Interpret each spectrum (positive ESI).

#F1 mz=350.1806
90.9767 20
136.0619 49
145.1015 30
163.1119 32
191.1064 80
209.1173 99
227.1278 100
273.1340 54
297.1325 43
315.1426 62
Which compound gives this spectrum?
Ion C15H28NO8+, likely [M+NH4]+ of C15H24O8; structure open. Retention 165 s.

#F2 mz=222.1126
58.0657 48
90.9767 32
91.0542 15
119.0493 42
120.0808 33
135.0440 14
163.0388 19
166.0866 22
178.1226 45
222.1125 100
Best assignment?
Ion C12H16NO3+, likely [M+H]+ of C12H15NO3; structure open. Retention 56 s.

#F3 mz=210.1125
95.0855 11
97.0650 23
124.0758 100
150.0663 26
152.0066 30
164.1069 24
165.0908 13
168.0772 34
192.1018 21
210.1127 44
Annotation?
Composition C11H16NO3+; not identified further. Retention 148 s.

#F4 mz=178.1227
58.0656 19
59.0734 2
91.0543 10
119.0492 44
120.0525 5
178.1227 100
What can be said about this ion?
Composition C11H16NO+; not identified further. Class: Benzene and substituted derivatives. Retention 135 s.
Candidates for C11H16NO [M]+, with the chance of each: (3-formylphenyl)methyl-trimethylazanium, C[N+](C)(C)Cc1cccc(C=O)c1 (0.34); (2-formylphenyl)methyl-trimethylazanium, C[N+](C)(C)Cc1ccccc1C=O (0.27); trimethyl(phenacyl)azanium, C[N+](C)(C)CC(=O)c1ccccc1 (0.16); (4-formylphenyl)methyl-trimethylazanium, C[N+](C)(C)Cc1ccc(C=O)cc1 (0.04); none of these (0.19)

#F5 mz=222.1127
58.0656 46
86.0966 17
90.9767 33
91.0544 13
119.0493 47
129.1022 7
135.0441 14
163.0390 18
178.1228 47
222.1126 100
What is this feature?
Composition C12H16NO3+; not identified further. Retention 96 s.
Candidates for C12H16NO3 [M]+, with the chance of each: C[N+](C)(C)CC(=O)c1ccc(C(=O)O)cc1 (in silico) (0.09); C[N+](C)(C)C(C(=O)O)C(=O)c1ccccc1 (in silico) (0.07); none of these (0.84)

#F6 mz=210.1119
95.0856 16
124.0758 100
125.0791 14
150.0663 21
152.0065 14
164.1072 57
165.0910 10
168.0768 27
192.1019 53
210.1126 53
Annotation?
Composition C11H16NO3+; not identified further. Retention 137 s.

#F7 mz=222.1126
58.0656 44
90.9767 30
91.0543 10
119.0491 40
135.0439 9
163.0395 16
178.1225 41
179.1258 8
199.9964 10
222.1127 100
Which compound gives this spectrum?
Composition C12H16NO3+; not identified further. Retention 121 s.
Candidates for C12H16NO3 [M]+, with the chance of each: C[N+](C)(C)CC(=O)c1ccc(C(=O)O)cc1 (in silico) (0.09); C[N+](C)(C)C(C(=O)O)C(=O)c1ccccc1 (in silico) (0.07); none of these (0.84)

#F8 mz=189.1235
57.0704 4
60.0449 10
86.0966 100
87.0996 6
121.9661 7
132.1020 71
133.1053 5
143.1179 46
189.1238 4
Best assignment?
Ion C8H17N2O3+, likely [M+H]+ of C8H16N2O3; structure open. Class: Carboxylic acids and derivatives. Retention 38 s.
Candidates for C8H16N2O3 [M+H]+, with the chance of each: Gly-Ile, CCC(C)C(NC(=O)CN)C(=O)O (0.15); Gly-Leu, CC(C)CC(NC(=O)CN)C(=O)O (0.12); none of these (0.73)

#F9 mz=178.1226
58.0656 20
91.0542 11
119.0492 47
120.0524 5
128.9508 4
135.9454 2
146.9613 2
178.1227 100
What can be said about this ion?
Composition C11H16NO+; not identified further. Class: Benzene and substituted derivatives. Retention 60 s.
Candidates for C11H16NO [M]+, with the chance of each: (3-formylphenyl)methyl-trimethylazanium, C[N+](C)(C)Cc1cccc(C=O)c1 (0.18); (2-formylphenyl)methyl-trimethylazanium, C[N+](C)(C)Cc1ccccc1C=O (0.18); trimethyl(phenacyl)azanium, C[N+](C)(C)CC(=O)c1ccccc1 (0.16); (4-formylphenyl)methyl-trimethylazanium, C[N+](C)(C)Cc1ccc(C=O)cc1 (0.04); none of these (0.44)

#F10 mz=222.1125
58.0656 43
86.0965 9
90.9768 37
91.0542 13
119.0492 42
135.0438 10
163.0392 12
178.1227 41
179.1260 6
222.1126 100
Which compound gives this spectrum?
Composition C12H16NO3+; not identified further. Retention 66 s.
Candidates for C12H16NO3 [M]+, with the chance of each: C[N+](C)(C)CC(=O)c1ccc(C(=O)O)cc1 (in silico) (0.09); C[N+](C)(C)C(C(=O)O)C(=O)c1ccccc1 (in silico) (0.07); none of these (0.84)

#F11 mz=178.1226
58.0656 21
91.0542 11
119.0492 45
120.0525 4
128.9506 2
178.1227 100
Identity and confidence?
Composition C11H16NO+; not identified further. Class: Benzene and substituted derivatives. Retention 113 s.
Candidates for C11H16NO [M]+, with the chance of each: (3-formylphenyl)methyl-trimethylazanium, C[N+](C)(C)Cc1cccc(C=O)c1 (0.34); (2-formylphenyl)methyl-trimethylazanium, C[N+](C)(C)Cc1ccccc1C=O (0.27); trimethyl(phenacyl)azanium, C[N+](C)(C)CC(=O)c1ccccc1 (0.16); (4-formylphenyl)methyl-trimethylazanium, C[N+](C)(C)Cc1ccc(C=O)cc1 (0.04); none of these (0.19)

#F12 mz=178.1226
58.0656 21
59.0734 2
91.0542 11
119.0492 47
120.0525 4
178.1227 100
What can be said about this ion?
Composition C11H16NO+; not identified further. Retention 145 s.
Candidates for C11H16NO [M]+, with the chance of each: (3-formylphenyl)methyl-trimethylazanium, C[N+](C)(C)Cc1cccc(C=O)c1 (0.34); (2-formylphenyl)methyl-trimethylazanium, C[N+](C)(C)Cc1ccccc1C=O (0.27); trimethyl(phenacyl)azanium, C[N+](C)(C)CC(=O)c1ccccc1 (0.16); (4-formylphenyl)methyl-trimethylazanium, C[N+](C)(C)Cc1ccc(C=O)cc1 (0.04); none of these (0.19)

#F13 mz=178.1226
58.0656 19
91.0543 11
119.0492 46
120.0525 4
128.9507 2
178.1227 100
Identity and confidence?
Composition C11H16NO+; not identified further. Class: Benzene and substituted derivatives. Retention 102 s.
Candidates for C11H16NO [M]+, with the chance of each: (3-formylphenyl)methyl-trimethylazanium, C[N+](C)(C)Cc1cccc(C=O)c1 (0.34); (2-formylphenyl)methyl-trimethylazanium, C[N+](C)(C)Cc1ccccc1C=O (0.27); trimethyl(phenacyl)azanium, C[N+](C)(C)CC(=O)c1ccccc1 (0.16); (4-formylphenyl)methyl-trimethylazanium, C[N+](C)(C)Cc1ccc(C=O)cc1 (0.04); none of these (0.19)

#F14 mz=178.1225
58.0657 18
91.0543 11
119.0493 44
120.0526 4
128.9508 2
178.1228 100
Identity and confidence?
Composition C11H16NO+; not identified further. Class: Benzene and substituted derivatives. Retention 155 s.
Candidates for C11H16NO [M]+, with the chance of each: (3-formylphenyl)methyl-trimethylazanium, C[N+](C)(C)Cc1cccc(C=O)c1 (0.34); (2-formylphenyl)methyl-trimethylazanium, C[N+](C)(C)Cc1ccccc1C=O (0.27); trimethyl(phenacyl)azanium, C[N+](C)(C)CC(=O)c1ccccc1 (0.16); (4-formylphenyl)methyl-trimethylazanium, C[N+](C)(C)Cc1ccc(C=O)cc1 (0.04); none of these (0.19)

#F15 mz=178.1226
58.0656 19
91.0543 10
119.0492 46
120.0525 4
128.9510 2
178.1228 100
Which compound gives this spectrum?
Composition C11H16NO+; not identified further. Retention 91 s.
Candidates for C11H16NO [M]+, with the chance of each: (3-formylphenyl)methyl-trimethylazanium, C[N+](C)(C)Cc1cccc(C=O)c1 (0.34); (2-formylphenyl)methyl-trimethylazanium, C[N+](C)(C)Cc1ccccc1C=O (0.27); trimethyl(phenacyl)azanium, C[N+](C)(C)CC(=O)c1ccccc1 (0.16); (4-formylphenyl)methyl-trimethylazanium, C[N+](C)(C)Cc1ccc(C=O)cc1 (0.04); none of these (0.19)

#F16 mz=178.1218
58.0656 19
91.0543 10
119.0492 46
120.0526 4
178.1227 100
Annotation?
Composition C11H16NO+; not identified further. Class: Benzene and substituted derivatives. Retention 191 s.
Candidates for C11H16NO [M]+, with the chance of each: (3-formylphenyl)methyl-trimethylazanium, C[N+](C)(C)Cc1cccc(C=O)c1 (0.34); (2-formylphenyl)methyl-trimethylazanium, C[N+](C)(C)Cc1ccccc1C=O (0.27); trimethyl(phenacyl)azanium, C[N+](C)(C)CC(=O)c1ccccc1 (0.16); (4-formylphenyl)methyl-trimethylazanium, C[N+](C)(C)Cc1ccc(C=O)cc1 (0.04); none of these (0.19)

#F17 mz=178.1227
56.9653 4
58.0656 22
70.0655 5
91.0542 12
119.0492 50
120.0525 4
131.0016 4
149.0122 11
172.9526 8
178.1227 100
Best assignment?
Composition C11H16NO+; not identified further. Retention 17 s.
Candidates for C11H16NO [M]+, with the chance of each: (3-formylphenyl)methyl-trimethylazanium, C[N+](C)(C)Cc1cccc(C=O)c1 (0.34); (2-formylphenyl)methyl-trimethylazanium, C[N+](C)(C)Cc1ccccc1C=O (0.27); trimethyl(phenacyl)azanium, C[N+](C)(C)CC(=O)c1ccccc1 (0.16); (4-formylphenyl)methyl-trimethylazanium, C[N+](C)(C)Cc1ccc(C=O)cc1 (0.04); none of these (0.19)

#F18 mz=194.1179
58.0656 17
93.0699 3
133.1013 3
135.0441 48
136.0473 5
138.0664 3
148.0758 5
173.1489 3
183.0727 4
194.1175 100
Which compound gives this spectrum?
Composition C11H16NO2+; not identified further. Retention 165 s.
Candidates for C11H16NO2 [M]+, with the chance of each: (4-carboxyphenyl)methyl-trimethylazanium, C[N+](C)(C)Cc1ccc(C(=O)O)cc1 (0.30); none of these (0.70)

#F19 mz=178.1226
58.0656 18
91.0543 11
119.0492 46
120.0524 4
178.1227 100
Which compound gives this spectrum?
Composition C11H16NO+; not identified further. Class: Benzene and substituted derivatives. Retention 177 s.
Candidates for C11H16NO [M]+, with the chance of each: (3-formylphenyl)methyl-trimethylazanium, C[N+](C)(C)Cc1cccc(C=O)c1 (0.34); (2-formylphenyl)methyl-trimethylazanium, C[N+](C)(C)Cc1ccccc1C=O (0.27); trimethyl(phenacyl)azanium, C[N+](C)(C)CC(=O)c1ccccc1 (0.16); (4-formylphenyl)methyl-trimethylazanium, C[N+](C)(C)Cc1ccc(C=O)cc1 (0.04); none of these (0.19)

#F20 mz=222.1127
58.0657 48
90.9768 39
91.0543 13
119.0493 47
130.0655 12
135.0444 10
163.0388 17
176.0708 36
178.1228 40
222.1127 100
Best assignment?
Composition C12H16NO3+; not identified further. Retention 107 s.
Candidates for C12H16NO3 [M]+, with the chance of each: C[N+](C)(C)CC(=O)c1ccc(C(=O)O)cc1 (in silico) (0.09); C[N+](C)(C)C(C(=O)O)C(=O)c1ccccc1 (in silico) (0.07); none of these (0.84)

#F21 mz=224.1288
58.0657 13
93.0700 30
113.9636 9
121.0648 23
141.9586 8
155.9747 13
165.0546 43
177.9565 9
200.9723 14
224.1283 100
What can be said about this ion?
Composition C12H18NO3+; not identified further. Retention 134 s.

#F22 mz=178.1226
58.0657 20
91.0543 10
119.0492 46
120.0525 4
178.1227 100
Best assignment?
Composition C11H16NO+; not identified further. Retention 166 s.
Candidates for C11H16NO [M]+, with the chance of each: (3-formylphenyl)methyl-trimethylazanium, C[N+](C)(C)Cc1cccc(C=O)c1 (0.34); (2-formylphenyl)methyl-trimethylazanium, C[N+](C)(C)Cc1ccccc1C=O (0.27); trimethyl(phenacyl)azanium, C[N+](C)(C)CC(=O)c1ccccc1 (0.16); (4-formylphenyl)methyl-trimethylazanium, C[N+](C)(C)Cc1ccc(C=O)cc1 (0.04); none of these (0.19)

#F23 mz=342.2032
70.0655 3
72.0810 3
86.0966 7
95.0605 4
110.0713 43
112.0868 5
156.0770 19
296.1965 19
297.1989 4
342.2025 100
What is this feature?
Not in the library, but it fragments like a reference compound (CCCCCCCCC(=O)NC(Cc1c[nH]cn1)C(=O)O) offset by +46.0055 = +CH2O2. 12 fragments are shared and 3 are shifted. Likely C16H27N3O5, observed as [M+H]+. The scaffold is a hypothesis. Retention 40 s.

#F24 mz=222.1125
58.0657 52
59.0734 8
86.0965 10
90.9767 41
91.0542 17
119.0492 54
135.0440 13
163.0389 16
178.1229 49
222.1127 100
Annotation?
Composition C12H16NO3+; not identified further. Retention 77 s.
Candidates for C12H16NO3 [M]+, with the chance of each: C[N+](C)(C)CC(=O)c1ccc(C(=O)O)cc1 (in silico) (0.09); C[N+](C)(C)C(C(=O)O)C(=O)c1ccccc1 (in silico) (0.07); none of these (0.84)

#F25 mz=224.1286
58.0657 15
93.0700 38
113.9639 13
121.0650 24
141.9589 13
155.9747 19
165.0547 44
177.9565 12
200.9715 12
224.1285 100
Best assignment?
Composition C12H18NO3+; not identified further. Retention 149 s.

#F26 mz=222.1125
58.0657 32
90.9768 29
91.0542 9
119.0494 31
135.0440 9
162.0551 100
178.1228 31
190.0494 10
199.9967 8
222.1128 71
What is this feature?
Composition C12H16NO3+; not identified further. Retention 138 s.

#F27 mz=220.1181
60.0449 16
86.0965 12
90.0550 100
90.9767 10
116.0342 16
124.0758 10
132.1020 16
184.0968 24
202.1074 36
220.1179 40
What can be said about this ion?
[M+H]+, C9H17NO5, CC(C)(CO)C(O)C(=O)NCCC(=O)O, pantothenic acid [level 2]. Belongs to Organic oxygen compounds > Organooxygen compounds. Retention 36 s.

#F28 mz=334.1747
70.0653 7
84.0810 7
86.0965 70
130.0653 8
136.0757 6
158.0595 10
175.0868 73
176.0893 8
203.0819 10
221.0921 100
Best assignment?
Ion C17H24N3O4+, likely [M+H]+ of C17H23N3O4; structure open. Retention 55 s.
Candidates for C17H23N3O4 [M+H]+, with the chance of each: CC(C)CC(N)C(=O)NC(CC1C(=O)Nc2ccccc21)C(=O)O (in silico) (0.11); none of these (0.89)

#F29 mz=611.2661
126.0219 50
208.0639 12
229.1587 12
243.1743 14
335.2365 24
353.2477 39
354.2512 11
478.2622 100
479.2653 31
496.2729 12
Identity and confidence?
Ion C26H47N2O10S2+, likely [M+NH4]+ of C26H43NO10S2; structure open. Class: Steroids and steroid derivatives. Retention 173 s.
Candidates for C26H43NO10S2 [M+NH4]+, with the chance of each: Taurocholenate sulfate, CC(C=CC(=O)NCCS(=O)(=O)O)C1CCC2C3C(O)CC4CC(OS(=O)(=O)O)CCC4(C)C3CC(O)C12C (0.10); CC(CCC(=O)NCCS(=O)(=O)O)C1CCC2C3C(OS(=O)(=O)O)CC4CC(=O)CCC4(C)C3CC(O)C12C (in silico) (0.07); CC(CCC(=O)NCCS(=O)(=O)O)C1CCC2C3C(O)CC4CC(=O)CCC4(C)C3CC(OS(=O)(=O)O)C12C (in silico) (0.04); none of these (0.79)

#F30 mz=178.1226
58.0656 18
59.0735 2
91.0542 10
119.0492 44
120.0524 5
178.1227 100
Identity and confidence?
Composition C11H16NO+; not identified further. Class: Benzene and substituted derivatives. Retention 123 s.
Candidates for C11H16NO [M]+, with the chance of each: (3-formylphenyl)methyl-trimethylazanium, C[N+](C)(C)Cc1cccc(C=O)c1 (0.18); (2-formylphenyl)methyl-trimethylazanium, C[N+](C)(C)Cc1ccccc1C=O (0.18); trimethyl(phenacyl)azanium, C[N+](C)(C)CC(=O)c1ccccc1 (0.16); (4-formylphenyl)methyl-trimethylazanium, C[N+](C)(C)Cc1ccc(C=O)cc1 (0.04); none of these (0.44)

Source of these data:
Sample origin: Mus musculus
MS platform: Q Exactive
Preparation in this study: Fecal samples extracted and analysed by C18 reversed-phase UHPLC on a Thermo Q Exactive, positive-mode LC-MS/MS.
Material: feces
Treatment: sleep disruption
Medium: high-fat diet
Time: day 4 of sleep disruption
Strain: C57BL/6N
Method: C18 RP UHPLC, Q Exactive, positive mode
Latitude and longitude as deposited: 42.06 N, 87.67 W
Dataset: ONR MouseStudy
Repository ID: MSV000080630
